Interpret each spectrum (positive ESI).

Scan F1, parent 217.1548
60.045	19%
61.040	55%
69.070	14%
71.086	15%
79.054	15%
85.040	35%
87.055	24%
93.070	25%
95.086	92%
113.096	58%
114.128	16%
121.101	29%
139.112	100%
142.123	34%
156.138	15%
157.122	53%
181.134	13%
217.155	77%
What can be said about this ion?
C10H21N2O3+; most likely C10H20N2O3 as [M+H]+. No structure assigned. (p = 0.79). Observed at 129 s.
Fragment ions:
  m/z 60.045 C2H6NO+
  m/z 69.070 C5H9+
  m/z 71.086 C5H11+
  m/z 79.054 C6H7+
  m/z 85.040 C3H5N2O+
  m/z 87.055 C3H7N2O+
  m/z 93.070 C7H9+
  m/z 95.086 C7H11+
  m/z 113.096 C7H13O+
  m/z 114.128 C7H16N+
  m/z 121.101 C9H13+
  m/z 139.112 C9H15O+
  m/z 142.123 C8H16NO+
  m/z 156.138 C9H18NO+
  m/z 157.122 C9H17O2+
  m/z 181.134 C10H17N2O+
  m/z 217.155 C10H21N2O3+ precursor

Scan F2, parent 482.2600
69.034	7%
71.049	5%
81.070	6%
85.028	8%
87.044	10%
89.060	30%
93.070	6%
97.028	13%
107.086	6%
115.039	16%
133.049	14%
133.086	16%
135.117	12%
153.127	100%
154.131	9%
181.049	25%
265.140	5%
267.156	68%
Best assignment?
C21H40NO11+; most likely C21H36O11 as [M+NH4]+. No structure assigned. (p = 0.94). Observed at 129 s.
Fragment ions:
  m/z 69.034 C4H5O+
  m/z 71.049 C4H7O+
  m/z 81.070 C6H9+
  m/z 85.028 C4H5O2+
  m/z 87.044 C4H7O2+
  m/z 89.060 C4H9O2+
  m/z 93.070 C7H9+
  m/z 97.028 C5H5O2+
  m/z 107.086 C8H11+
  m/z 115.039 C5H7O3+
  m/z 133.049 C5H9O4+
  m/z 133.086 C6H13O3+
  m/z 135.117 C10H15+
  m/z 153.127 C10H17O+
  m/z 181.049 C9H9O4+
Structure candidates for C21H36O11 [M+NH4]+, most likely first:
  C=CC1(C)CCC(C(C)(C)OC2OC(COC3OCC(O)(CO)C3O)C(O)C(O)C2O)O1: 0.13
  CC1(C)C2CCC(O)(COC3OC(COC4OCC(O)(CO)C4O)C(O)C(O)C3O)C1C2: 0.04
  CC1(C)OC2(C)CCC1CC2OC1OC(COC2OCC(O)(CO)C2O)C(O)C(O)C1O: 0.04
  Linalool oxide D 3-[apiosyl-(1->6)-glucoside], C=CC1(C)CCC(OC2OC(COC3OCC(O)(CO)C3O)C(O)C(O)C2O)C(C)(C)O1: 0.04
  something else: 0.75

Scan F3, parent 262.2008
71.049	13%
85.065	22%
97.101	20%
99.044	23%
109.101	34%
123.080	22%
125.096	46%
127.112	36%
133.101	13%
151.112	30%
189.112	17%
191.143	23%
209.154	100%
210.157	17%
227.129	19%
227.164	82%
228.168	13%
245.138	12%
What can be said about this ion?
C13H28NO4+; most likely C13H24O4 as [M+NH4]+. No structure assigned. (p = 0.97). Observed at 131 s.
Fragment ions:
  m/z 71.049 C4H7O+
  m/z 85.065 C5H9O+
  m/z 97.101 C7H13+
  m/z 99.044 C5H7O2+
  m/z 109.101 C8H13+
  m/z 123.080 C8H11O+
  m/z 125.096 C8H13O+
  m/z 127.112 C8H15O+
  m/z 133.101 C10H13+
  m/z 151.112 C10H15O+
  m/z 189.112 C9H17O4+
  m/z 191.143 C13H19O+
  m/z 209.154 C13H21O2+
  m/z 227.164 C13H23O3+
Structure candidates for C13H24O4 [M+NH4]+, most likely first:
  CC(=O)CCC(O)C1(C)CCC(C(C)(C)O)O1: 0.11
  something else: 0.89

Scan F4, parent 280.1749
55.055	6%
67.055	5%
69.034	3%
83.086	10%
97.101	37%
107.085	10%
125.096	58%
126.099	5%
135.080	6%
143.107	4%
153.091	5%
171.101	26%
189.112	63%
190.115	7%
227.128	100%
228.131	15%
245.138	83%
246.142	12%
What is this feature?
C12H26NO6+; most likely C12H22O6 as [M+NH4]+. No structure assigned. (p = 1.00). Observed at 132 s.
Fragment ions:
  m/z 55.055 C4H7+
  m/z 67.055 C5H7+
  m/z 83.086 C6H11+
  m/z 97.101 C7H13+
  m/z 107.085 C8H11+
  m/z 125.096 C8H13O+
  m/z 135.080 C9H11O+
  m/z 143.107 C8H15O2+
  m/z 153.091 C9H13O2+
  m/z 171.101 C9H15O3+
  m/z 189.112 C9H17O4+
  m/z 227.128 C12H19O4+
  m/z 245.138 C12H21O5+

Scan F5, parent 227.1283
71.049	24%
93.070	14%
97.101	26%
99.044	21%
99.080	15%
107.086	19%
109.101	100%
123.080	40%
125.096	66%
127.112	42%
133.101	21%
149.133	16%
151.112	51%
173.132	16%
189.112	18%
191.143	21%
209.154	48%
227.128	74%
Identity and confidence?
Ion formula C12H19O4+; adduct and structure open. Possibly formed in the source. (p = 1.00). Observed at 133 s.
Fragment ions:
  m/z 71.049 C4H7O+
  m/z 93.070 C7H9+
  m/z 97.101 C7H13+
  m/z 99.044 C5H7O2+
  m/z 99.080 C6H11O+
  m/z 107.086 C8H11+
  m/z 109.101 C8H13+
  m/z 123.080 C8H11O+
  m/z 125.096 C8H13O+
  m/z 127.112 C8H15O+
  m/z 133.101 C10H13+
  m/z 149.133 C11H17+
  m/z 151.112 C10H15O+
  m/z 189.112 C9H17O4+
  m/z 227.128 C12H19O4+ precursor

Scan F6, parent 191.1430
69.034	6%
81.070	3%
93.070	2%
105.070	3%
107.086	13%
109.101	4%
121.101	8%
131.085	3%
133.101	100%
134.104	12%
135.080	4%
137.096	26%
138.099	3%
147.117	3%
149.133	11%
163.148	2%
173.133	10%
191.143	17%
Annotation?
Ion formula C13H19O+; adduct and structure open. (p = 1.00). Observed at 134 s.
Fragment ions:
  m/z 69.034 C4H5O+
  m/z 107.086 C8H11+
  m/z 109.101 C8H13+
  m/z 121.101 C9H13+
  m/z 133.101 C10H13+
  m/z 137.096 C9H13O+
  m/z 149.133 C11H17+
  m/z 173.133 C13H17+
  m/z 191.143 C13H19O+ precursor

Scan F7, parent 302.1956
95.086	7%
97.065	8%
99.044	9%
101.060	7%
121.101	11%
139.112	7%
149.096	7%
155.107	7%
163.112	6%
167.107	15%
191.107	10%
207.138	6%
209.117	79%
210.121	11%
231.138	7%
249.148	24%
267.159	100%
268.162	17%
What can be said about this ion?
C15H28NO5+; most likely C15H24O5 as [M+NH4]+. No structure assigned. (p = 0.99). Observed at 136 s.
Fragment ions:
  m/z 95.086 C7H11+
  m/z 97.065 C6H9O+
  m/z 99.044 C5H7O2+
  m/z 101.060 C5H9O2+
  m/z 121.101 C9H13+
  m/z 139.112 C9H15O+
  m/z 149.096 C10H13O+
  m/z 155.107 C9H15O2+
  m/z 163.112 C11H15O+
  m/z 167.107 C10H15O2+
  m/z 191.107 C12H15O2+
  m/z 207.138 C13H19O2+
  m/z 209.117 C12H17O3+
  m/z 231.138 C15H19O2+
  m/z 249.148 C15H21O3+
  m/z 267.159 C15H23O4+

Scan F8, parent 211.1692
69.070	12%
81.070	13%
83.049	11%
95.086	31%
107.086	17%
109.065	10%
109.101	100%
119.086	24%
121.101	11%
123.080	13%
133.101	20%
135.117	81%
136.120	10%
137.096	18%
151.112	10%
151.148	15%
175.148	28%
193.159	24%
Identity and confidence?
Ion formula C13H23O2+; adduct and structure open. (p = 1.00). Observed at 137 s.
Fragment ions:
  m/z 69.070 C5H9+
  m/z 81.070 C6H9+
  m/z 83.049 C5H7O+
  m/z 95.086 C7H11+
  m/z 107.086 C8H11+
  m/z 109.065 C7H9O+
  m/z 109.101 C8H13+
  m/z 121.101 C9H13+
  m/z 123.080 C8H11O+
  m/z 133.101 C10H13+
  m/z 135.117 C10H15+
  m/z 137.096 C9H13O+
  m/z 151.112 C10H15O+
  m/z 151.148 C11H19+
  m/z 175.148 C13H19+
  m/z 193.159 C13H21O+

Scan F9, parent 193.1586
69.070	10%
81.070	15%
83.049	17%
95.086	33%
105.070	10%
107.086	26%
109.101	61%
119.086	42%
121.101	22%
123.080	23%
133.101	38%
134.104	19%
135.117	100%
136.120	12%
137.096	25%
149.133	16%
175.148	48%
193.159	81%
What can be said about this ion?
Ion formula C13H21O+; adduct and structure open. (p = 1.00) Co-elutes with F8, which gives this ion as a fragment: possibly formed in the source. Observed at 137 s.
Fragment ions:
  m/z 69.070 C5H9+
  m/z 81.070 C6H9+
  m/z 83.049 C5H7O+
  m/z 95.086 C7H11+
  m/z 105.070 C8H9+
  m/z 107.086 C8H11+
  m/z 109.101 C8H13+
  m/z 119.086 C9H11+
  m/z 121.101 C9H13+
  m/z 123.080 C8H11O+
  m/z 133.101 C10H13+
  m/z 135.117 C10H15+
  m/z 137.096 C9H13O+
  m/z 149.133 C11H17+
  m/z 175.148 C13H19+
  m/z 193.159 C13H21O+ precursor

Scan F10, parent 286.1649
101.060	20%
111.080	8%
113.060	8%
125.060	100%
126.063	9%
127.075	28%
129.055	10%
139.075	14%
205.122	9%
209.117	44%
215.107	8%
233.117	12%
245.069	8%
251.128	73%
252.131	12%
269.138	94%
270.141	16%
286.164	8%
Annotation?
C14H24NO5+; most likely C14H20O5 as [M+NH4]+. No structure assigned. (p = 0.98). Observed at 138 s.
Fragment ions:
  m/z 101.060 C5H9O2+
  m/z 111.080 C7H11O+
  m/z 113.060 C6H9O2+
  m/z 125.060 C7H9O2+
  m/z 127.075 C7H11O2+
  m/z 129.055 C6H9O3+
  m/z 139.075 C8H11O2+
  m/z 205.122 C13H17O2+
  m/z 209.117 C12H17O3+
  m/z 215.107 C14H15O2+
  m/z 233.117 C14H17O3+
  m/z 251.128 C14H19O4+
  m/z 269.138 C14H21O5+
  m/z 286.164 C14H24NO5+ precursor
Structure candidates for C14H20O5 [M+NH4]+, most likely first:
  CC1(C2CCC(C3(C)CCC(=O)O3)O2)CCC(=O)O1: 0.47
  something else: 0.53

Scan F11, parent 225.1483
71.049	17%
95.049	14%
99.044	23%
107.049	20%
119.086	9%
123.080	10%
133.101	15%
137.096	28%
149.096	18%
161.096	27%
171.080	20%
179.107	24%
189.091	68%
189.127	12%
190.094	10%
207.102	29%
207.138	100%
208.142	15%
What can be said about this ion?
C13H21O3+; most likely C13H20O3 as [M+H]+. No structure assigned. (p = 0.91). Observed at 138 s.
Fragment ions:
  m/z 71.049 C4H7O+
  m/z 95.049 C6H7O+
  m/z 99.044 C5H7O2+
  m/z 107.049 C7H7O+
  m/z 119.086 C9H11+
  m/z 123.080 C8H11O+
  m/z 133.101 C10H13+
  m/z 137.096 C9H13O+
  m/z 149.096 C10H13O+
  m/z 161.096 C11H13O+
  m/z 179.107 C11H15O2+
  m/z 189.127 C13H17O+
  m/z 207.138 C13H19O2+

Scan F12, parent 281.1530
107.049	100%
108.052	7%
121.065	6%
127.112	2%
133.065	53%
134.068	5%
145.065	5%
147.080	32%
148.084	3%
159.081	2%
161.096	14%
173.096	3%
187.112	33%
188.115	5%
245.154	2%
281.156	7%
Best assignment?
Ion formula C19H21O2+; adduct and structure open. (p = 0.98). Observed at 139 s.
Fragment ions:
  m/z 107.049 C7H7O+
  m/z 121.065 C8H9O+
  m/z 133.065 C9H9O+
  m/z 145.065 C10H9O+
  m/z 147.080 C10H11O+
  m/z 161.096 C11H13O+
  m/z 187.112 C13H15O+
  m/z 281.156 C19H21O2+ precursor

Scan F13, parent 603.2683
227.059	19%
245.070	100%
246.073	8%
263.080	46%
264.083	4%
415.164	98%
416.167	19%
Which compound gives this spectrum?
No confident match or formula. Observed at 139 s.

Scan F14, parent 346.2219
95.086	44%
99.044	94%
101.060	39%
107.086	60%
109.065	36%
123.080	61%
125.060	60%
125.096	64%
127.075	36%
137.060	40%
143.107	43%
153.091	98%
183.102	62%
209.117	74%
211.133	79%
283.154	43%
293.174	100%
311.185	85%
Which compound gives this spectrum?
C17H32NO6+; most likely C17H28O6 as [M+NH4]+. No structure assigned. (p = 0.96). Observed at 140 s.
Fragment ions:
  m/z 95.086 C7H11+
  m/z 99.044 C5H7O2+
  m/z 101.060 C5H9O2+
  m/z 107.086 C8H11+
  m/z 109.065 C7H9O+
  m/z 123.080 C8H11O+
  m/z 125.060 C7H9O2+
  m/z 125.096 C8H13O+
  m/z 127.075 C7H11O2+
  m/z 137.060 C8H9O2+
  m/z 143.107 C8H15O2+
  m/z 153.091 C9H13O2+
  m/z 183.102 C10H15O3+
  m/z 211.133 C12H19O3+
  m/z 283.154 C15H23O5+
  m/z 293.174 C17H25O4+
  m/z 311.185 C17H27O5+

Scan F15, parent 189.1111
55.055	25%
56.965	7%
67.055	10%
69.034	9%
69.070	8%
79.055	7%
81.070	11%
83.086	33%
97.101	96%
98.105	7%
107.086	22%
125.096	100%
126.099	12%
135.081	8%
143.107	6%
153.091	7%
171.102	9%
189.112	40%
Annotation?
Ion formula C9H17O4+; adduct and structure open. Class: Fatty Acyls. (p = 1.00). Observed at 141 s.
Fragment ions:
  m/z 55.055 C4H7+
  m/z 67.055 C5H7+
  m/z 69.034 C4H5O+
  m/z 69.070 C5H9+
  m/z 79.055 C6H7+
  m/z 81.070 C6H9+
  m/z 83.086 C6H11+
  m/z 97.101 C7H13+
  m/z 107.086 C8H11+
  m/z 125.096 C8H13O+
  m/z 135.081 C9H11O+
  m/z 143.107 C8H15O2+
  m/z 153.091 C9H13O2+
  m/z 171.102 C9H15O3+
  m/z 189.112 C9H17O4+ precursor

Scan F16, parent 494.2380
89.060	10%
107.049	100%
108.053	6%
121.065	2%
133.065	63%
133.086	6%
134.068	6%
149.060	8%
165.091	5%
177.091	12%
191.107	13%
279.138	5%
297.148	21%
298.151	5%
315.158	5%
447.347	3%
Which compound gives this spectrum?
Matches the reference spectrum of 1,7-bis(4-hydroxyphenyl)-5-[(2R,3R,4S,5S,6R)-3,4,5-trihydroxy-6-(hydroxymethyl)oxan-2-yl]oxyheptan-3-one. Formula C25H32O9, ion [M+NH4]+, structure O=C(CCc1ccc(O)cc1)CC(CCc1ccc(O)cc1)OC1OC(CO)C(O)C(O)C1O. Regioisomers cannot be ruled out by MS2. Compound class: Phenylpropanoids and polyketides / Diarylheptanoids. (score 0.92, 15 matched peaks). Observed at 142 s.
Fragment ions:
  m/z 107.049 C7H7O+
  m/z 121.065 C8H9O+
  m/z 133.065 C9H9O+
  m/z 149.060 C9H9O2+
  m/z 165.091 C10H13O2+
  m/z 177.091 C11H13O2+
  m/z 191.107 C12H15O2+
  m/z 297.148 C19H21O3+
  m/z 315.158 C19H23O4+

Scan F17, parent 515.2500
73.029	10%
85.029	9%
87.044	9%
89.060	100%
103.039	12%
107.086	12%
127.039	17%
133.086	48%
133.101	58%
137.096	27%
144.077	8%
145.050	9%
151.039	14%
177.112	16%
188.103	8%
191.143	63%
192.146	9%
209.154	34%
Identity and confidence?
C25H39O11+; most likely C25H38O11 as [M+H]+. No structure assigned. Class: Saccharolipids. (p = 0.94). Observed at 144 s.
Fragment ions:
  m/z 73.029 C3H5O2+
  m/z 85.029 C4H5O2+
  m/z 87.044 C4H7O2+
  m/z 89.060 C4H9O2+
  m/z 103.039 C4H7O3+
  m/z 107.086 C8H11+
  m/z 127.039 C6H7O3+
  m/z 133.086 C6H13O3+
  m/z 133.101 C10H13+
  m/z 137.096 C9H13O+
  m/z 145.050 C6H9O4+
  m/z 151.039 C8H7O3+
  m/z 177.112 C8H17O4+
  m/z 191.143 C13H19O+
  m/z 209.154 C13H21O2+
Structure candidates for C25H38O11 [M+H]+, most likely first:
  CC1=CC(=O)CC(C)(C)C1C=CC(C)OC1OC(CO)C(O)C(OC(=O)CC(C)(O)CC(=O)O)C1O (in silico): 0.08
  CC1=CC(=O)CC(C)(C)C1C=CC(C)OC1OC(COC(=O)CC(C)(O)CC(=O)O)C(O)C(O)C1O (in silico): 0.07
  something else: 0.85

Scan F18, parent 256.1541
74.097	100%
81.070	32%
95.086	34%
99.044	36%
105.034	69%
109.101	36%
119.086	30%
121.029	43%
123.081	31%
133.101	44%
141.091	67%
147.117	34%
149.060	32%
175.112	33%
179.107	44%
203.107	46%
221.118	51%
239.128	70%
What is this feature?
Best ion formula, uncertain: C13H22NO4+. (p = 0.76). Observed at 147 s.
Fragment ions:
  m/z 81.070 C6H9+
  m/z 95.086 C7H11+
  m/z 99.044 C5H7O2+
  m/z 105.034 C7H5O+
  m/z 109.101 C8H13+
  m/z 119.086 C9H11+
  m/z 121.029 C7H5O2+
  m/z 123.081 C8H11O+
  m/z 133.101 C10H13+
  m/z 141.091 C8H13O2+
  m/z 147.117 C11H15+
  m/z 175.112 C12H15O+
  m/z 179.107 C11H15O2+
  m/z 203.107 C13H15O2+
  m/z 221.118 C13H17O3+
  m/z 239.128 C13H19O4+

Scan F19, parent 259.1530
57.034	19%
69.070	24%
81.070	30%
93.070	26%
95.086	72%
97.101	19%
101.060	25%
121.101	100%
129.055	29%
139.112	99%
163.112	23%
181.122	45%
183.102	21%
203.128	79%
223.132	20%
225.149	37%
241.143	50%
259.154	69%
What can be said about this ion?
C13H23O5+; most likely C13H22O5 as [M+H]+. No structure assigned. (p = 0.80). Observed at 147 s.
Fragment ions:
  m/z 57.034 C3H5O+
  m/z 69.070 C5H9+
  m/z 81.070 C6H9+
  m/z 93.070 C7H9+
  m/z 95.086 C7H11+
  m/z 97.101 C7H13+
  m/z 101.060 C5H9O2+
  m/z 121.101 C9H13+
  m/z 129.055 C6H9O3+
  m/z 139.112 C9H15O+
  m/z 163.112 C11H15O+
  m/z 181.122 C11H17O2+
  m/z 183.102 C10H15O3+
  m/z 203.128 C10H19O4+
  m/z 223.132 C13H19O3+
  m/z 241.143 C13H21O4+
  m/z 259.154 C13H23O5+ precursor
Structure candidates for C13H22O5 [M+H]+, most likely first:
  10-(oxiran-2-ylmethoxy)-10-oxodecanoic acid, O=C(O)CCCCCCCCC(=O)OCC1CO1: 0.09
  O=C1CCCCCCCCC(=O)OCC(O)CO1 (in silico): 0.03
  something else: 0.88

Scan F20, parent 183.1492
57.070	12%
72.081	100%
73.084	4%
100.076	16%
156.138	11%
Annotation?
Ion formula C10H19N2O+; adduct and structure open. (p = 1.00). Observed at 149 s.
Fragment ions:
  m/z 57.070 C4H9+
  m/z 72.081 C4H10N+
  m/z 100.076 C5H10NO+
  m/z 156.138 C9H18NO+

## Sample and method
Species: Homo sapiens
MS platform: Q Exactive
Study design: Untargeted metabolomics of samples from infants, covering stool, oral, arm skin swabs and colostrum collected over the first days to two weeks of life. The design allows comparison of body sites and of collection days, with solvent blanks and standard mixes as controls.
This injection: time: day 8; method: C18 reverse phase, positive ESI, Q Exactive; extract: ethanol-water (9:1); material: oral cavity swab
Accession: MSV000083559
